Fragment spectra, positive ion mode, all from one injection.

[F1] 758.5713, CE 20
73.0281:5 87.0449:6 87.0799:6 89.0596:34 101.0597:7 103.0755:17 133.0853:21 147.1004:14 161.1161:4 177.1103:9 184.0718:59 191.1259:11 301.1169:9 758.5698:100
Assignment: Ion C42H81NO8P+, likely [M+H]+ of C42H80NO8P; structure open. Likely class: Glycerophospholipids. Retention 320 s.
Fragment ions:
- 758.5698 C42H81NO8P+ precursor
- 191.1259 C9H19O4+
- 184.0718 C5H15NO4P+
- 161.1161 C8H17O3+
- 147.1004 C7H15O3+
- 103.0755 C5H11O2+
- 101.0597 C5H9O2+
- 87.0799 C5H11O+
- 87.0449 C4H7O2+
- 73.0281 C3H5O2+

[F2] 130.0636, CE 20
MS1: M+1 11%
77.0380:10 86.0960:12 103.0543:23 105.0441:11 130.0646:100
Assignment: The ion is C9H8N+. May be an in-source fragment. Retention 273 s.
Fragment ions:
- 130.0646 C9H8N+ precursor
- 103.0543 C8H7+
- 77.0380 C6H5+

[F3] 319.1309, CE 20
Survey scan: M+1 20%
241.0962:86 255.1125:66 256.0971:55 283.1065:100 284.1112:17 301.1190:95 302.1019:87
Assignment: Ion C16H19N2O5+, likely [M+H]+ of C16H18N2O5; structure open. Retention 318 s.
Fragment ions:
- 302.1019 C16H16NO5+
- 301.1190 C16H17N2O4+
- 283.1065 C16H15N2O3+
- 256.0971 C15H14NO3+
- 255.1125 C15H15N2O2+
- 241.0962 C14H13N2O2+
Ranked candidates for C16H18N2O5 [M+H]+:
- 0.19 C=CC1=C(C)C(=O)NC1(O)C=C1NC(=O)C(CCC(=O)O)=C1C
- 0.08 C=CC1=C(C)C(=O)NC1=CC1(O)NC(=O)C(CCC(=O)O)=C1C
- 0.06 C=CC1=C(C)C(O)(C=C2NC(=O)C(CCC(=O)O)=C2C)NC1=O
- 0.67 something else

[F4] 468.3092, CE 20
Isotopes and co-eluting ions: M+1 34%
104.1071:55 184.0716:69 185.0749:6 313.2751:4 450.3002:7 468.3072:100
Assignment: The ion is C22H47NO7P+. Retention 288 s.
Fragment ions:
- 468.3072 C22H47NO7P+ precursor
- 450.3002 C22H45NO6P+
- 313.2751 C19H37O3+
- 184.0716 C5H15NO4P+
- 104.1071 C5H14NO+

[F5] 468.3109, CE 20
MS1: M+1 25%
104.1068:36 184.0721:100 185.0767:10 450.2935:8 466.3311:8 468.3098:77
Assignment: The ion is C22H47NO7P+. Retention 267 s.
Fragment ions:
- 468.3098 C22H47NO7P+ precursor
- 450.2935 C22H45NO6P+
- 184.0721 C5H15NO4P+
- 104.1068 C5H14NO+

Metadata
Organism: Homo sapiens
Instrument: Bruker Impact II QqTOF
Study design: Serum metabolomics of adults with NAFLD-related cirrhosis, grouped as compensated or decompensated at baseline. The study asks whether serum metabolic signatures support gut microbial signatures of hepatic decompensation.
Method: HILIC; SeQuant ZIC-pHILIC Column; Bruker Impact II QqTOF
Clinical group: compensated NAFLD-related cirrhosis
Material: serum
Sample: chromatography: HILIC; SeQuant ZIC-pHILIC Column
Study: Cirrhosis-related metabolomics study
